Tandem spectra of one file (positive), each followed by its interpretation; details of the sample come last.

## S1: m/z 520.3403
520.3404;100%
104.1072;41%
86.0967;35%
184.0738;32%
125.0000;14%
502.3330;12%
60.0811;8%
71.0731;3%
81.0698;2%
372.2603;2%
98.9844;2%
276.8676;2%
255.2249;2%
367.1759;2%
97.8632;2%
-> lysophosphatidylcholine; LPC 18:2; C26H50NO7P; [M+H]+. RT 18.0 min.
Fragment ions: m/z 60.0811 C3H10N+; m/z 81.0698 C6H9+; m/z 86.0967 C5H12N+; m/z 98.9844 H4O4P+; m/z 104.1072 C5H14NO+; m/z 125.0000 C2H6O4P+; m/z 184.0738 C5H15NO4P+; m/z 520.3404 C26H51NO7P+ (precursor)

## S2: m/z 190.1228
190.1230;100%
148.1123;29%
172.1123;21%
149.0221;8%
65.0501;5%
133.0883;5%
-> Likely formula C12H15NO ([M+H]+, ion C12H16NO+). RT 18.0 min.
Possible structures for C12H15NO [M+H]+ (probability): N-(7-methyl-2,3-dihydro-1H-inden-4-yl)acetamide, CC(=O)Nc1ccc(C)c2c1CCC2 19%; 1-(2-pyrrolidin-1-ylphenyl)ethanone, CC(=O)c1ccccc1N1CCCC1 4%; not listed 77%
Fragment ions: m/z 148.1123 C10H14N+ (loss of C2H2O); m/z 172.1123 C12H14N+ (loss of H2O); m/z 190.1230 C12H16NO+ (precursor)

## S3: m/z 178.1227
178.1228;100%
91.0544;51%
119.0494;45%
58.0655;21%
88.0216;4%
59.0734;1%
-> The ion is C11H16NO+. Class: Benzene and substituted derivatives. RT 18.0 min.
Possible structures for C11H16NO [M]+ (probability): (3-formylphenyl)methyl-trimethylazanium, C[N+](C)(C)Cc1cccc(C=O)c1 34%; (2-formylphenyl)methyl-trimethylazanium, C[N+](C)(C)Cc1ccccc1C=O 27%; trimethyl(phenacyl)azanium, C[N+](C)(C)CC(=O)c1ccccc1 16%; (4-formylphenyl)methyl-trimethylazanium, C[N+](C)(C)Cc1ccc(C=O)cc1 4%; not listed 19%
Fragment ions: m/z 58.0655 C3H8N+ (loss of C8H8O); m/z 91.0544 C7H7+ (loss of C4H9NO); m/z 119.0494 C8H7O+ (loss of C3H9N); m/z 178.1228 C11H16NO+ (precursor)

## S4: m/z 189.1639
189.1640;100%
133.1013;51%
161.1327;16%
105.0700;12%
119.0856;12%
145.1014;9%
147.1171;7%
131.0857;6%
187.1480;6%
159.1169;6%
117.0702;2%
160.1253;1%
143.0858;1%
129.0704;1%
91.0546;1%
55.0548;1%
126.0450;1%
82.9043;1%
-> The ion is C14H21+. RT 18.1 min.
Fragment ions: m/z 105.0700 C8H9+ (loss of C6H12); m/z 117.0702 C9H9+ (loss of C5H12); m/z 119.0856 C9H11+ (loss of C5H10); m/z 131.0857 C10H11+ (loss of C4H10); m/z 133.1013 C10H13+ (loss of C4H8); m/z 145.1014 C11H13+ (loss of C3H8); m/z 147.1171 C11H15+ (loss of C3H6); m/z 159.1169 C12H15+ (loss of C2H6); m/z 161.1327 C12H17+ (loss of C2H4); m/z 189.1640 C14H21+ (precursor)

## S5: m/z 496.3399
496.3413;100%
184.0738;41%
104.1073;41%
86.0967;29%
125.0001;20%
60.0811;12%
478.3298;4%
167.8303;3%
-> Level 3: LPC 16:0 | C24H50NO7P | [M+H]+. RT 18.2 min.
Fragment ions: m/z 60.0811 C3H10N+; m/z 86.0967 C5H12N+; m/z 104.1073 C5H14NO+; m/z 125.0001 C2H6O4P+; m/z 184.0738 C5H15NO4P+; m/z 478.3298 C24H49NO6P+ (loss of H2O); m/z 496.3413 C24H51NO7P+ (precursor)

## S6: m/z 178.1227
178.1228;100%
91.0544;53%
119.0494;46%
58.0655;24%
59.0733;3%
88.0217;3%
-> The ion is C11H16NO+. Class: Benzene and substituted derivatives. RT 18.2 min.
Possible structures for C11H16NO [M]+ (probability): (3-formylphenyl)methyl-trimethylazanium, C[N+](C)(C)Cc1cccc(C=O)c1 34%; (2-formylphenyl)methyl-trimethylazanium, C[N+](C)(C)Cc1ccccc1C=O 27%; trimethyl(phenacyl)azanium, C[N+](C)(C)CC(=O)c1ccccc1 16%; (4-formylphenyl)methyl-trimethylazanium, C[N+](C)(C)Cc1ccc(C=O)cc1 4%; not listed 19%
Fragment ions: m/z 58.0655 C3H8N+ (loss of C8H8O); m/z 91.0544 C7H7+ (loss of C4H9NO); m/z 119.0494 C8H7O+ (loss of C3H9N); m/z 178.1228 C11H16NO+ (precursor)

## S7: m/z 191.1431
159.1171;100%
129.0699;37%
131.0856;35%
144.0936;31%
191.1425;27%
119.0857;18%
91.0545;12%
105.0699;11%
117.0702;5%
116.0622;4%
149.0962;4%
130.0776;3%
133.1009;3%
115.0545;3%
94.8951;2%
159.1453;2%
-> The ion is C13H19O+. Class: Benzene and substituted derivatives. RT 18.3 min.
Fragment ions: m/z 91.0545 C7H7+ (loss of C6H12O); m/z 105.0699 C8H9+ (loss of C5H10O); m/z 117.0702 C9H9+ (loss of C4H10O); m/z 119.0857 C9H11+ (loss of C4H8O); m/z 129.0699 C10H9+ (loss of C3H10O); m/z 131.0856 C10H11+ (loss of C3H8O); m/z 144.0936 C11H12+•; m/z 159.1171 C12H15+ (loss of CH4O); m/z 191.1425 C13H19O+ (precursor)

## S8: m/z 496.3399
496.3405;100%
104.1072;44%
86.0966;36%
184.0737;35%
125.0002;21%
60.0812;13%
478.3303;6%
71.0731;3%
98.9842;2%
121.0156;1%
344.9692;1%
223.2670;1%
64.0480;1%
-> [M+H]+ of LPC 16:0, C24H50NO7P (rule-based lipid annotation). RT 18.3 min.
Fragment ions: m/z 60.0812 C3H10N+; m/z 86.0966 C5H12N+; m/z 98.9842 H4O4P+; m/z 104.1072 C5H14NO+; m/z 125.0002 C2H6O4P+; m/z 184.0737 C5H15NO4P+; m/z 478.3303 C24H49NO6P+ (loss of H2O); m/z 496.3405 C24H51NO7P+ (precursor)

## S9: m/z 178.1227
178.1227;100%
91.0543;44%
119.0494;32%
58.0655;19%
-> The ion is C11H16NO+. RT 18.3 min.
Possible structures for C11H16NO [M]+ (probability): (3-formylphenyl)methyl-trimethylazanium, C[N+](C)(C)Cc1cccc(C=O)c1 34%; (2-formylphenyl)methyl-trimethylazanium, C[N+](C)(C)Cc1ccccc1C=O 27%; trimethyl(phenacyl)azanium, C[N+](C)(C)CC(=O)c1ccccc1 16%; (4-formylphenyl)methyl-trimethylazanium, C[N+](C)(C)Cc1ccc(C=O)cc1 4%; not listed 19%
Fragment ions: m/z 58.0655 C3H8N+ (loss of C8H8O); m/z 91.0543 C7H7+ (loss of C4H9NO); m/z 119.0494 C8H7O+ (loss of C3H9N); m/z 178.1227 C11H16NO+ (precursor)

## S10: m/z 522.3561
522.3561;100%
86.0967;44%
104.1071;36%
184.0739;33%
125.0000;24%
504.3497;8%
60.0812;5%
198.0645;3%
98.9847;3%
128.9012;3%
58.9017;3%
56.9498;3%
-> Fragments are those of a lysophosphatidylcholine. Mass fits LPC 18:1, C26H52NO7P, as [M+H]+. RT 18.4 min.
Fragment ions: m/z 60.0812 C3H10N+; m/z 86.0967 C5H12N+; m/z 98.9847 H4O4P+; m/z 104.1071 C5H14NO+; m/z 125.0000 C2H6O4P+; m/z 184.0739 C5H15NO4P+; m/z 522.3561 C26H53NO7P+ (precursor)

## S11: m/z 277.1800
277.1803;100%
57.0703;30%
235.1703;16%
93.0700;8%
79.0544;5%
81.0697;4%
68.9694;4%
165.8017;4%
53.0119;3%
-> The ion is C17H25O3+. RT 18.4 min.
Fragment ions: m/z 57.0703 C4H9+; m/z 79.0544 C6H7+ (loss of C11H18O3); m/z 81.0697 C6H9+ (loss of C11H16O3); m/z 93.0700 C7H9+ (loss of C10H16O3); m/z 235.1703 C15H23O2+ (loss of C2H2O); m/z 277.1803 C17H25O3+ (precursor)

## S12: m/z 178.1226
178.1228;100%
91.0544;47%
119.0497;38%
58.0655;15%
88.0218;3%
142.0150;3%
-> Likely formula C11H15NO ([M+H]+, ion C11H16NO+). RT 18.5 min.
Fragment ions: m/z 58.0655 C3H8N+ (loss of C8H8O); m/z 91.0544 C7H7+ (loss of C4H9NO); m/z 119.0497 C8H7O+ (loss of C3H9N); m/z 178.1228 C11H16NO+ (precursor)

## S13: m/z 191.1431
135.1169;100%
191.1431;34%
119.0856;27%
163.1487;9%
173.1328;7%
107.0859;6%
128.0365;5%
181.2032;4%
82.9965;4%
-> The ion is C13H19O+. RT 18.5 min.
Fragment ions: m/z 107.0859 C8H11+ (loss of C5H8O); m/z 119.0856 C9H11+ (loss of C4H8O); m/z 135.1169 C10H15+ (loss of C3H4O); m/z 163.1487 C12H19+ (loss of CO); m/z 173.1328 C13H17+ (loss of H2O); m/z 191.1431 C13H19O+ (precursor)

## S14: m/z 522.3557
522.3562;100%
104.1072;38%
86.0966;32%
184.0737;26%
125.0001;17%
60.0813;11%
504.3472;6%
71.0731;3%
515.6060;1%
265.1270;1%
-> Fragments are those of a lysophosphatidylcholine. Mass fits LPC 18:1, C26H52NO7P, as [M+H]+. RT 18.5 min.
Fragment ions: m/z 60.0813 C3H10N+; m/z 86.0966 C5H12N+; m/z 104.1072 C5H14NO+; m/z 125.0001 C2H6O4P+; m/z 184.0737 C5H15NO4P+; m/z 522.3562 C26H53NO7P+ (precursor)

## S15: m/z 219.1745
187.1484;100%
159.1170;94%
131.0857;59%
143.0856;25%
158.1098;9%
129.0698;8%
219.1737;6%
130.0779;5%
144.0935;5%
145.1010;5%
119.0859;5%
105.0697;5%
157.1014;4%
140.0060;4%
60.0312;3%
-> The ion is C15H23O+. RT 18.8 min.
Fragment ions: m/z 105.0697 C8H9+ (loss of C7H14O); m/z 119.0859 C9H11+ (loss of C6H12O); m/z 131.0857 C10H11+ (loss of C5H12O); m/z 145.1010 C11H13+ (loss of C4H10O); m/z 159.1170 C12H15+ (loss of C3H8O); m/z 187.1484 C14H19+ (loss of CH4O); m/z 219.1737 C15H23O+ (precursor)

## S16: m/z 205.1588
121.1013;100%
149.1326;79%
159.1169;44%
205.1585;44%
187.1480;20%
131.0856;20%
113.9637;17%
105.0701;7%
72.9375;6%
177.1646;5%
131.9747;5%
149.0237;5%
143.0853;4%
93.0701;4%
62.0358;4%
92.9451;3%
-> The ion is C14H21O+. RT 18.8 min.
Fragment ions: m/z 93.0701 C7H9+ (loss of C7H12O); m/z 105.0701 C8H9+ (loss of C6H12O); m/z 121.1013 C9H13+ (loss of C5H8O); m/z 131.0856 C10H11+ (loss of C4H10O); m/z 143.0853 C11H11+ (loss of C3H10O); m/z 149.1326 C11H17+ (loss of C3H4O); m/z 159.1169 C12H15+ (loss of C2H6O); m/z 177.1646 C13H21+ (loss of CO); m/z 187.1480 C14H19+ (loss of H2O); m/z 205.1585 C14H21O+ (precursor)

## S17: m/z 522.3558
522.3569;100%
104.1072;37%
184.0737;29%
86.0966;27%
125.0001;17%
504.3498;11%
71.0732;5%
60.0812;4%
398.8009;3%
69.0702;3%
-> LPC 18:1, C26H52NO7P, [M+H]+; lysophosphatidylcholine by its class-specific fragments. RT 18.8 min.
Fragment ions: m/z 60.0812 C3H10N+; m/z 69.0702 C5H9+; m/z 86.0966 C5H12N+; m/z 104.1072 C5H14NO+; m/z 125.0001 C2H6O4P+; m/z 184.0737 C5H15NO4P+; m/z 522.3569 C26H53NO7P+ (precursor)

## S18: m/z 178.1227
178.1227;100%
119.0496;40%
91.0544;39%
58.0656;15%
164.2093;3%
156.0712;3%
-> Likely formula C11H15NO ([M+H]+, ion C11H16NO+). RT 18.9 min.
Possible structures for C11H16NO [M]+ (probability): trimethyl(phenacyl)azanium, C[N+](C)(C)CC(=O)c1ccccc1 17%; not listed 83%
Fragment ions: m/z 58.0656 C3H8N+ (loss of C8H8O); m/z 91.0544 C7H7+ (loss of C4H9NO); m/z 119.0496 C8H7O+ (loss of C3H9N); m/z 178.1227 C11H16NO+ (precursor)

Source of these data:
Species: Camellia sinensis
Acquired on: Thermo Q-Exactive Focus
Preparation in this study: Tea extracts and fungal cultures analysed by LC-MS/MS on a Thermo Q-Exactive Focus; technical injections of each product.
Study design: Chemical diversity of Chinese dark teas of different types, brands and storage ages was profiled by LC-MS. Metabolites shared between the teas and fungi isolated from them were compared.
Material: dark tea leaves
Treatment: Fuzhuan brick tea
Time: 1 years storage
Factory: Hunan Yiyang Tea Factory Co. Ltd
Study: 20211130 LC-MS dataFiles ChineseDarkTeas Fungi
Keywords: Chinese dark teas, fungi
Repository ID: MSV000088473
